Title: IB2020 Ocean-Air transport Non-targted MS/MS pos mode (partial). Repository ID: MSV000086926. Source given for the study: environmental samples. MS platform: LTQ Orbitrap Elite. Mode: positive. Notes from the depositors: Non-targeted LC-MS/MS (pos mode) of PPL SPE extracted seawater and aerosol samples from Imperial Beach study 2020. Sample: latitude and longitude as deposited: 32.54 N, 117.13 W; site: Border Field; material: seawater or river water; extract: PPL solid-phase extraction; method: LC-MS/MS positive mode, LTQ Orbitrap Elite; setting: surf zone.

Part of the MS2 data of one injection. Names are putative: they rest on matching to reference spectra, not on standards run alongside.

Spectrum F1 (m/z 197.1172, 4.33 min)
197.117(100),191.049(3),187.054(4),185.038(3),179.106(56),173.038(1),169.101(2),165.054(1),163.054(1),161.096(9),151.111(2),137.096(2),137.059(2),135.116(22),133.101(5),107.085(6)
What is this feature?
Putatively Loliolide (C11H16O3, [M+H]+): CC1(C)CC(O)CC2(C)OC(=O)C=C12. Belongs to Benzofurans.
Peak assignments: m/z 107.085 C8H11+; m/z 133.101 C10H13+; m/z 135.116 C10H15+; m/z 137.059 C8H9O2+; m/z 137.096 C9H13O+; m/z 151.111 C10H15O+; m/z 161.096 C11H13O+; m/z 179.106 C11H15O2+; m/z 197.117 C11H17O3+ precursor

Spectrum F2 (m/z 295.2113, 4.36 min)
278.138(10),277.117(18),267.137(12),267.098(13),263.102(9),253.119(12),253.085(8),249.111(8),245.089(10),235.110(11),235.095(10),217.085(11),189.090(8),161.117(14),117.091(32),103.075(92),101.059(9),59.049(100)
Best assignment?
C14H31O6+; most likely C14H30O6 as [M+H]+. No structure assigned. Likely class: Organooxygen compounds.
Peak assignments: m/z 59.049 C3H7O+; m/z 101.059 C5H9O2+; m/z 103.075 C5H11O2+; m/z 117.091 C6H13O2+; m/z 161.117 C8H17O3+

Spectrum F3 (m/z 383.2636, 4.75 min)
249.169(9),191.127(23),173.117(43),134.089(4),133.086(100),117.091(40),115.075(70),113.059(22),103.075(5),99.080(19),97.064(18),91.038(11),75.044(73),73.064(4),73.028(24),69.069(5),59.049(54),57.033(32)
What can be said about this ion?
C18H39O8+; most likely C18H38O8 as [M+H]+. No structure assigned. Likely class: Organooxygen compounds.
Peak assignments: m/z 57.033 C3H5O+; m/z 59.049 C3H7O+; m/z 69.069 C5H9+; m/z 73.028 C3H5O2+; m/z 73.064 C4H9O+; m/z 75.044 C3H7O2+; m/z 91.038 C3H7O3+; m/z 97.064 C6H9O+; m/z 99.080 C6H11O+; m/z 103.075 C5H11O2+; m/z 113.059 C6H9O2+; m/z 115.075 C6H11O2+; m/z 117.091 C6H13O2+; m/z 133.086 C6H13O3+; m/z 173.117 C9H17O3+; m/z 191.127 C9H19O4+; m/z 249.169 C12H25O5+

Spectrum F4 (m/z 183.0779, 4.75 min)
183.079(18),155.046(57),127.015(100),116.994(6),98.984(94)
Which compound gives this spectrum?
Best structure, with high confidence: Triethyl phosphate, CCOP(=O)(OCC)OCC (C6H15O4P, [M+H]+). Likely class: Organic phosphoric acids and derivatives.
Ranked candidates for C6H15O4P [M+H]+: Triethyl phosphate, CCOP(=O)(OCC)OCC (97%); something else (3%)
Peak assignments: m/z 98.984 H4O4P+; m/z 127.015 C2H8O4P+; m/z 155.046 C4H12O4P+; m/z 183.079 C6H16O4P+ precursor

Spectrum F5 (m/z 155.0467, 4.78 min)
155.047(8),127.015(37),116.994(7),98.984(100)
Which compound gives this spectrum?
Ion formula C4H12O4P+; adduct and structure open. Likely class: Organic phosphoric acids and derivatives. Possibly formed in the source.
Peak assignments: m/z 98.984 H4O4P+; m/z 127.015 C2H8O4P+; m/z 155.047 C4H12O4P+ precursor

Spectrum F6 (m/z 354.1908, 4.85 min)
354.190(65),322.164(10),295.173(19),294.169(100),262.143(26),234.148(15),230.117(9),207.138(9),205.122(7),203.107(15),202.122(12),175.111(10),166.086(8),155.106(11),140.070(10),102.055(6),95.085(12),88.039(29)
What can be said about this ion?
C18H28NO6+; most likely C18H27NO6 as [M+H]+. No structure assigned.
Ranked candidates for C18H27NO6 [M+H]+: COC(=O)CC1C(C(C)=CC=CC(C)C(=O)OC)CNC1C(=O)OC (in silico) (14%); something else (86%)
Peak assignments: m/z 88.039 C3H6NO2+; m/z 95.085 C7H11+; m/z 102.055 C4H8NO2+; m/z 140.070 C7H10NO2+; m/z 155.106 C9H15O2+; m/z 166.086 C9H12NO2+; m/z 175.111 C12H15O+; m/z 202.122 C13H16NO+; m/z 203.107 C13H15O2+; m/z 205.122 C13H17O2+; m/z 207.138 C13H19O2+; m/z 234.148 C14H20NO2+; m/z 262.143 C15H20NO3+; m/z 294.169 C16H24NO4+; m/z 322.164 C17H24NO5+; m/z 354.190 C18H28NO6+ precursor

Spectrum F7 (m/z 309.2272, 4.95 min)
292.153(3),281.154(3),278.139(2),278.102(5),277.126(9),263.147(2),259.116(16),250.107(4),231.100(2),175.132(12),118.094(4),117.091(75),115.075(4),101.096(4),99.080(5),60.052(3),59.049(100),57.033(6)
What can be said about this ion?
C15H33O6+; most likely C15H32O6 as [M+H]+. No structure assigned. Likely class: Organooxygen compounds.
Ranked candidates for C15H32O6 [M+H]+: PPG (5), CC(O)COC(C)COC(C)COC(C)COC(C)CO (30%); CC(O)COCC(C)OC(C)COCC(C)OC(C)CO (4%); CC(O)COC(C)COCC(C)OCC(C)OCC(C)O (4%); something else (62%)
Peak assignments: m/z 57.033 C3H5O+; m/z 59.049 C3H7O+; m/z 99.080 C6H11O+; m/z 101.096 C6H13O+; m/z 115.075 C6H11O2+; m/z 117.091 C6H13O2+; m/z 175.132 C9H19O3+

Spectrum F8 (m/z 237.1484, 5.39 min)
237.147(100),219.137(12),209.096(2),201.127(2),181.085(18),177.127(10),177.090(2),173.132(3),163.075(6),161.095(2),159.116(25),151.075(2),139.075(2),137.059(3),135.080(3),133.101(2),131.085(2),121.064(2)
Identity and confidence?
Ion formula C14H21O3+; adduct and structure open.
Peak assignments: m/z 121.064 C8H9O+; m/z 131.085 C10H11+; m/z 133.101 C10H13+; m/z 135.080 C9H11O+; m/z 137.059 C8H9O2+; m/z 139.075 C8H11O2+; m/z 151.075 C9H11O2+; m/z 159.116 C12H15+; m/z 161.095 C11H13O+; m/z 163.075 C10H11O2+; m/z 173.132 C13H17+; m/z 177.090 C11H13O2+; m/z 177.127 C12H17O+; m/z 181.085 C10H13O3+; m/z 201.127 C14H17O+; m/z 219.137 C14H19O2+; m/z 237.147 C14H21O3+ precursor

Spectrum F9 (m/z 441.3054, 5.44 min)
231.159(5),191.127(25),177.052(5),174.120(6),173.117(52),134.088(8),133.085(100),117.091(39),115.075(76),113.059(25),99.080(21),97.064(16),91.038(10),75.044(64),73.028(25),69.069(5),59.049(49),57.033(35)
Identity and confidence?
C21H45O9+; most likely C21H44O9 as [M+H]+. No structure assigned.
Ranked candidates for C21H44O9 [M+H]+: CC(O)COC(C)COCC(COCC(C)OCC(C)O)OCC(C)OCC(C)O (13%); CC(CO)OCC(C)OCC(C)OCC(C)OCC(C)OCC(C)OCC(O)CO (12%); CC(O)COC(CO)COC(C)COC(C)COC(C)COC(C)COC(C)CO (in silico) (5%); CC(O)COC(C)COC(C)COC(C)COC(C)COC(C)COCC(O)CO (4%); something else (66%)
Peak assignments: m/z 57.033 C3H5O+; m/z 59.049 C3H7O+; m/z 69.069 C5H9+; m/z 73.028 C3H5O2+; m/z 75.044 C3H7O2+; m/z 91.038 C3H7O3+; m/z 97.064 C6H9O+; m/z 99.080 C6H11O+; m/z 113.059 C6H9O2+; m/z 115.075 C6H11O2+; m/z 117.091 C6H13O2+; m/z 133.085 C6H13O3+; m/z 173.117 C9H17O3+; m/z 191.127 C9H19O4+; m/z 231.159 C12H23O4+

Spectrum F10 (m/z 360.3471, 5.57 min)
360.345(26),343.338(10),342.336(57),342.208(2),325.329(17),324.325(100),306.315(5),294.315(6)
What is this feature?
C21H46NO3+; most likely C21H45NO3 as [M+H]+. No structure assigned.
Peak assignments: m/z 294.315 C20H40N+; m/z 306.315 C21H40N+; m/z 324.325 C21H42NO+; m/z 342.336 C21H44NO2+; m/z 360.345 C21H46NO3+ precursor

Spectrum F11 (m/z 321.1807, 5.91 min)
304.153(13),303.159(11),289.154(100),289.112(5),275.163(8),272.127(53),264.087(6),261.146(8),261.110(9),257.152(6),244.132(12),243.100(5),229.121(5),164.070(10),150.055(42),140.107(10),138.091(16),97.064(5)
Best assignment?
Ion formula C17H25N2O4+; adduct and structure open.
Peak assignments: m/z 97.064 C6H9O+; m/z 138.091 C8H12NO+; m/z 140.107 C8H14NO+; m/z 150.055 C8H8NO2+; m/z 164.070 C9H10NO2+; m/z 229.121 C15H17O2+; m/z 243.100 C15H15O3+; m/z 244.132 C15H18NO2+; m/z 272.127 C16H18NO3+; m/z 289.154 C16H21N2O3+; m/z 304.153 C17H22NO4+

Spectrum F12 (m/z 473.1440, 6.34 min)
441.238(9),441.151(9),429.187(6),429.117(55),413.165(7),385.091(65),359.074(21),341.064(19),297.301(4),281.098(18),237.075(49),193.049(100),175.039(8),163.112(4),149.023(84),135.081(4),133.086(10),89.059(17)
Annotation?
C24H25O10+; most likely C24H24O10 as [M+H]+. No structure assigned. Likely class: Carboxylic acids and derivatives.
Ranked candidates for C24H24O10 [M+H]+: O=C1OCCOCCOC(=O)c2ccc(cc2)C(=O)OCCOCCOC(=O)c2ccc1cc2 (49%); O=C1OCCOCCOC(=O)c2cccc(c2)C(=O)OCCOCCOC(=O)c2cccc1c2 (10%); O=C1OCCOCCOC(=O)c2ccccc2C(=O)OCCOCCOC(=O)c2ccccc21 (5%); something else (36%)
Peak assignments: m/z 89.059 C4H9O2+; m/z 133.086 C6H13O3+; m/z 149.023 C8H5O3+; m/z 175.039 C10H7O3+; m/z 193.049 C10H9O4+; m/z 237.075 C12H13O5+; m/z 341.064 C18H13O7+; m/z 385.091 C20H17O8+; m/z 429.117 C22H21O9+

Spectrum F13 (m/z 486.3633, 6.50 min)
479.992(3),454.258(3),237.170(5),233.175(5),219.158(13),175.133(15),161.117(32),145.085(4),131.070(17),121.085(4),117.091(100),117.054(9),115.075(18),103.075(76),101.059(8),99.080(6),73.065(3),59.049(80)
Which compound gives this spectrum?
C23H52NO9+; most likely C23H48O9 as [M+NH4]+. No structure assigned. Likely class: Organooxygen compounds.
Ranked candidates for C23H48O9 [M+NH4]+: CC(O)COC(C)COC(C)COC(C)COC(C)COC(C)COC(C)COCCO (in silico) (9%); CC(CO)OCC(C)OCC(C)OCC(C)OCC(C)OCC(C)OCC(C)OCCO (in silico) (3%); something else (88%)
Peak assignments: m/z 59.049 C3H7O+; m/z 99.080 C6H11O+; m/z 101.059 C5H9O2+; m/z 103.075 C5H11O2+; m/z 115.075 C6H11O2+; m/z 117.054 C5H9O3+; m/z 117.091 C6H13O2+; m/z 131.070 C6H11O3+; m/z 145.085 C7H13O3+; m/z 161.117 C8H17O3+; m/z 175.133 C9H19O3+; m/z 219.158 C11H23O4+; m/z 233.175 C12H25O4+; m/z 237.170 C11H25O5+

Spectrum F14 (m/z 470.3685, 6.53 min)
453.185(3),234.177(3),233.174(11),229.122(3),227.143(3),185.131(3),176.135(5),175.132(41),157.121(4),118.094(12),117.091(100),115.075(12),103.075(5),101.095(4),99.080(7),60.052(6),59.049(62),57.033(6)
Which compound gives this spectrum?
C23H52NO8+; most likely C23H48O8 as [M+NH4]+. No structure assigned. Likely class: Organooxygen compounds.
Ranked candidates for C23H48O8 [M+NH4]+: CCOCC(C)OCC(C)OCC(C)OCC(C)OCC(C)OCC(C)OCC(C)O (18%); CCOC(C)COC(C)COC(C)COC(C)COC(C)COC(C)COC(C)CO (18%); something else (64%)
Peak assignments: m/z 57.033 C3H5O+; m/z 59.049 C3H7O+; m/z 99.080 C6H11O+; m/z 101.095 C6H13O+; m/z 103.075 C5H11O2+; m/z 115.075 C6H11O2+; m/z 117.091 C6H13O2+; m/z 157.121 C9H17O2+; m/z 175.132 C9H19O3+; m/z 233.174 C12H25O4+

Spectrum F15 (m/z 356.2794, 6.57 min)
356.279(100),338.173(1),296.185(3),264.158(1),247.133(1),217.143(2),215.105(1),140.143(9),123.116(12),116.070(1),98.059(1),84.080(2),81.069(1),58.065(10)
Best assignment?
Ion formula C20H38NO4+; adduct and structure open.
Peak assignments: m/z 58.065 C3H8N+; m/z 81.069 C6H9+; m/z 84.080 C5H10N+; m/z 98.059 C5H8NO+; m/z 116.070 C5H10NO2+; m/z 123.116 C9H15+; m/z 140.143 C9H18N+; m/z 217.143 C11H21O4+; m/z 356.279 C20H38NO4+ precursor

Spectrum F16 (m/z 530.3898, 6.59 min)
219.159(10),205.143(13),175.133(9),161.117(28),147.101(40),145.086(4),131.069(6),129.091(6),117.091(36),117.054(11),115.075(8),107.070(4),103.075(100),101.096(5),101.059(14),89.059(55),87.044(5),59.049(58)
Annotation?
C25H56NO10+; most likely C25H52O10 as [M+NH4]+. No structure assigned. Likely class: Organooxygen compounds.
Ranked candidates for C25H52O10 [M+NH4]+: CC(CO)OCC(C)OCC(C)OCC(C)OCC(C)OCC(C)OCC(C)OCCOCCO (in silico) (13%); something else (87%)
Peak assignments: m/z 59.049 C3H7O+; m/z 87.044 C4H7O2+; m/z 89.059 C4H9O2+; m/z 101.059 C5H9O2+; m/z 101.096 C6H13O+; m/z 103.075 C5H11O2+; m/z 115.075 C6H11O2+; m/z 117.054 C5H9O3+; m/z 117.091 C6H13O2+; m/z 129.091 C7H13O2+; m/z 131.069 C6H11O3+; m/z 147.101 C7H15O3+; m/z 161.117 C8H17O3+; m/z 175.133 C9H19O3+; m/z 205.143 C10H21O4+; m/z 219.159 C11H23O4+

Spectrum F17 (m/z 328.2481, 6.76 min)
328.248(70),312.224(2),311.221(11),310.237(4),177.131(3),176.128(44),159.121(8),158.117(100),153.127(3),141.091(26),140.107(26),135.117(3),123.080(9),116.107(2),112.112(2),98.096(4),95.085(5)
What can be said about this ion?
[M+H]+ of C18H33NO4; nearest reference C(C)(C)CC1NC(=O)CCCCCCCC(C)OC(=O)CC1O, or a close isomer.
Peak assignments: m/z 112.112 C7H14N+; m/z 116.107 C6H14NO+; m/z 123.080 C8H11O+; m/z 135.117 C10H15+; m/z 140.107 C8H14NO+; m/z 158.117 C8H16NO2+; m/z 176.128 C8H18NO3+; m/z 310.237 C18H32NO3+; m/z 328.248 C18H34NO4+ precursor

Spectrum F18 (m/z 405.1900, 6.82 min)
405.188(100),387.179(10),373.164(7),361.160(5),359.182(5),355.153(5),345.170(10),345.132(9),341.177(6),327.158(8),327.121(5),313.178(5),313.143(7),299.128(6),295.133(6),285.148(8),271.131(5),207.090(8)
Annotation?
C22H29O7+; most likely C22H28O7 as [M+H]+. No structure assigned.
Peak assignments: m/z 271.131 C17H19O3+; m/z 285.148 C18H21O3+; m/z 295.133 C19H19O3+; m/z 313.143 C19H21O4+; m/z 313.178 C20H25O3+; m/z 327.121 C19H19O5+; m/z 327.158 C20H23O4+; m/z 345.132 C19H21O6+; m/z 345.170 C20H25O5+; m/z 355.153 C21H23O5+; m/z 373.164 C21H25O6+; m/z 387.179 C22H27O6+; m/z 405.188 C22H29O7+ precursor

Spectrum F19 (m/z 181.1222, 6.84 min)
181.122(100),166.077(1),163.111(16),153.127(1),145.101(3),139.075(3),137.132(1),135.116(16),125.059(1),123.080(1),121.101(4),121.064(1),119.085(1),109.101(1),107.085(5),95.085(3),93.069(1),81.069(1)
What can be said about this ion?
Level 2: Dihydroactinidiolide | C11H16O2 | [M+H]+ | CC1(C)CCCC2(C)OC(=O)C=C12.
Peak assignments: m/z 81.069 C6H9+; m/z 93.069 C7H9+; m/z 95.085 C7H11+; m/z 107.085 C8H11+; m/z 109.101 C8H13+; m/z 119.085 C9H11+; m/z 121.101 C9H13+; m/z 123.080 C8H11O+; m/z 125.059 C7H9O2+; m/z 135.116 C10H15+; m/z 137.132 C10H17+; m/z 139.075 C8H11O2+; m/z 145.101 C11H13+; m/z 153.127 C10H17O+; m/z 163.111 C11H15O+; m/z 181.122 C11H17O2+ precursor

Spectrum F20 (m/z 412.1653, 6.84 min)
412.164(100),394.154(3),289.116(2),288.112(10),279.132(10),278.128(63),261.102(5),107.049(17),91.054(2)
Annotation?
Neutral formula C25H21N3O3 ([M+H]+); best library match Coelenteramide, SMILES O=C(Cc1ccc(O)cc1)Nc1ncc(-c2ccc(O)cc2)nc1Cc1ccccc1.
Peak assignments: m/z 91.054 C7H7+ benzyl/tropylium; m/z 107.049 C7H7O+ hydroxybenzyl; m/z 261.102 C17H13N2O+; m/z 278.128 C17H16N3O+; m/z 288.112 C18H14N3O+; m/z 394.154 C25H20N3O2+; m/z 412.164 C25H22N3O3+ precursor

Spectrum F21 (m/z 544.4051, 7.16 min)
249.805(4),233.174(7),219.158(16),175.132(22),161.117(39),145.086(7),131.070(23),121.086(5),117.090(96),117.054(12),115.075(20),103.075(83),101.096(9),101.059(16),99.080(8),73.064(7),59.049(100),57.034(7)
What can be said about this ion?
C26H58NO10+; most likely C26H54O10 as [M+NH4]+. No structure assigned. Likely class: Organooxygen compounds.
Peak assignments: m/z 57.034 C3H5O+; m/z 59.049 C3H7O+; m/z 73.064 C4H9O+; m/z 99.080 C6H11O+; m/z 101.059 C5H9O2+; m/z 101.096 C6H13O+; m/z 103.075 C5H11O2+; m/z 115.075 C6H11O2+; m/z 117.054 C5H9O3+; m/z 117.090 C6H13O2+; m/z 121.086 C5H13O3+; m/z 131.070 C6H11O3+; m/z 145.086 C7H13O3+; m/z 161.117 C8H17O3+; m/z 175.132 C9H19O3+; m/z 219.158 C11H23O4+; m/z 233.174 C12H25O4+

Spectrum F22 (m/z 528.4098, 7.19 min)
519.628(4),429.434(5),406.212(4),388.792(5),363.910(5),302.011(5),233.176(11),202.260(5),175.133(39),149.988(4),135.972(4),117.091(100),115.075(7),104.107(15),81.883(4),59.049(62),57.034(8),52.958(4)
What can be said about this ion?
C26H58NO9+; most likely C26H54O9 as [M+NH4]+. No structure assigned. Likely class: Organooxygen compounds.
Ranked candidates for C26H54O9 [M+NH4]+: CCOC(C)COC(C)COC(C)COC(C)COC(C)COC(C)COC(C)COC(C)CO (35%); CCOCC(C)OCC(C)OCC(C)OCC(C)OCC(C)OCC(C)OCC(C)OCC(C)O (19%); something else (46%)
Peak assignments: m/z 57.034 C3H5O+; m/z 59.049 C3H7O+; m/z 115.075 C6H11O2+; m/z 117.091 C6H13O2+; m/z 175.133 C9H19O3+

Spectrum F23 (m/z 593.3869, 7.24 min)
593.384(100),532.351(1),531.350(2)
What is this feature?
C28H58NaO11+; most likely C28H58O11 as [M+Na]+. No structure assigned. Likely class: Organooxygen compounds. Another ion of the same compound would help confirm this.

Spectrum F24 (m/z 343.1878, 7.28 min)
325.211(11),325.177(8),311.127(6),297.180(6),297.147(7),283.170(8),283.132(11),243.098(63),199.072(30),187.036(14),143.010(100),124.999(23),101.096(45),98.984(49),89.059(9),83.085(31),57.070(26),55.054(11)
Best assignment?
C14H32O7P+; most likely C14H31O7P as [M+H]+. No structure assigned. Likely class: Organic phosphoric acids and derivatives.
Ranked candidates for C14H31O7P [M+H]+: bis(2-butoxyethyl) 2-hydroxyethyl phosphate, CCCCOCCOP(=O)(OCCO)OCCOCCCC (30%); CCCCOCCOCCOP(=O)(O)OCCOCCCC (in silico) (11%); something else (59%)
Peak assignments: m/z 55.054 C4H7+; m/z 57.070 C4H9+; m/z 83.085 C6H11+; m/z 89.059 C4H9O2+; m/z 98.984 H4O4P+; m/z 101.096 C6H13O+; m/z 124.999 C2H6O4P+; m/z 143.010 C2H8O5P+; m/z 187.036 C4H12O6P+; m/z 199.072 C6H16O5P+; m/z 243.098 C8H20O6P+

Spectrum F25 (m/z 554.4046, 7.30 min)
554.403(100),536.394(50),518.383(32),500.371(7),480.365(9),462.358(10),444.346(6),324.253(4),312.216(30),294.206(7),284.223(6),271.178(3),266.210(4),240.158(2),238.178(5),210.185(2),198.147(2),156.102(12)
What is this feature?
C31H56NO7+; most likely C31H55NO7 as [M+H]+. No structure assigned.
Peak assignments: m/z 156.102 C8H14NO2+; m/z 210.185 C13H24NO+; m/z 238.178 C14H24NO2+; m/z 266.210 C16H28NO2+; m/z 294.206 C17H28NO3+; m/z 312.216 C17H30NO4+; m/z 324.253 C19H34NO3+; m/z 444.346 C28H46NO3+; m/z 500.371 C31H50NO4+; m/z 518.383 C31H52NO5+; m/z 536.394 C31H54NO6+; m/z 554.403 C31H56NO7+ precursor

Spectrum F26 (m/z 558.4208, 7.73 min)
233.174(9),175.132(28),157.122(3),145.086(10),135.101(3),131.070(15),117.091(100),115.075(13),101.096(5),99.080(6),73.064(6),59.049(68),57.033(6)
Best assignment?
Best structure, with high confidence: PPG (9), CC(O)COC(C)COC(C)COC(C)COC(C)COC(C)COC(C)COC(C)COC(C)CO (C27H56O10, [M+NH4]+). Likely class: Organooxygen compounds.
Ranked candidates for C27H56O10 [M+NH4]+: PPG (9), CC(O)COC(C)COC(C)COC(C)COC(C)COC(C)COC(C)COC(C)COC(C)CO (94%); something else (6%)
Peak assignments: m/z 57.033 C3H5O+; m/z 59.049 C3H7O+; m/z 73.064 C4H9O+; m/z 99.080 C6H11O+; m/z 101.096 C6H13O+; m/z 115.075 C6H11O2+; m/z 117.091 C6H13O2+; m/z 131.070 C6H11O3+; m/z 145.086 C7H13O3+; m/z 175.132 C9H19O3+; m/z 233.174 C12H25O4+

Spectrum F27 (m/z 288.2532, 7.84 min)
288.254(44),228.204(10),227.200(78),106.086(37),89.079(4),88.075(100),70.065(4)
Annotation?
Lauryl diethanolamide, CCCCCCCCCCCC(=O)N(CCO)CCO or a close isomer (C16H33NO3, [M+H]+). Likely class: Fatty Acyls.
Ranked candidates for C16H33NO3 [M+H]+: Lauryl diethanolamide, CCCCCCCCCCCC(=O)N(CCO)CCO (15%); something else (85%)
Peak assignments: m/z 70.065 C4H8N+; m/z 88.075 C4H10NO+; m/z 106.086 C4H12NO2+; m/z 227.200 C14H27O2+; m/z 288.254 C16H34NO3+ precursor

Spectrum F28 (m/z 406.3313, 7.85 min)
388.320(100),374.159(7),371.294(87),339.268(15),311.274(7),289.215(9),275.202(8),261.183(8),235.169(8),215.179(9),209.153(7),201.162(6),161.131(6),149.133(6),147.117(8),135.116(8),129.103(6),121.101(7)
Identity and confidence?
C25H44NO3+; most likely C25H43NO3 as [M+H]+. No structure assigned. Likely class: Steroids and steroid derivatives.
Ranked candidates for C25H43NO3 [M+H]+: COC(=O)CCC(C)C1CCC2C3CCC4CC(N)CCC4(C)C3CC(O)C12C (in silico) (11%); COC(=O)CCC(C)C1CCC2C3C(O)CC4CC(N)CCC4(C)C3CCC12C (4%); COC(=O)CCC(C)C1CCC2C3CCC4CC(O)CCC4(C)C3CC(N)C12C (3%); something else (82%)
Peak assignments: m/z 121.101 C9H13+; m/z 135.116 C10H15+; m/z 147.117 C11H15+; m/z 149.133 C11H17+; m/z 161.131 C12H17+; m/z 201.162 C15H21+; m/z 209.153 C13H21O2+; m/z 215.179 C16H23+; m/z 235.169 C15H23O2+; m/z 261.183 C17H25O2+; m/z 289.215 C19H29O2+; m/z 339.268 C24H35O+; m/z 371.294 C25H39O2+; m/z 388.320 C25H42NO2+

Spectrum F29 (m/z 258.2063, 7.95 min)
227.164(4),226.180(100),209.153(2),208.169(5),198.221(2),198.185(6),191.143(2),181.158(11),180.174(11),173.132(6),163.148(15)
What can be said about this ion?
C14H28NO3+; most likely C14H27NO3 as [M+H]+. No structure assigned.
Ranked candidates for C14H27NO3 [M+H]+: COC(=O)CCCCCCCCCCCC(N)=O (in silico) (9%); 14-amino-14-oxotetradecanoic acid, NC(=O)CCCCCCCCCCCCC(=O)O (in silico) (3%); something else (88%)
Peak assignments: m/z 163.148 C12H19+; m/z 173.132 C13H17+; m/z 180.174 C12H22N+; m/z 181.158 C12H21O+; m/z 198.185 C12H24NO+; m/z 208.169 C13H22NO+; m/z 226.180 C13H24NO2+
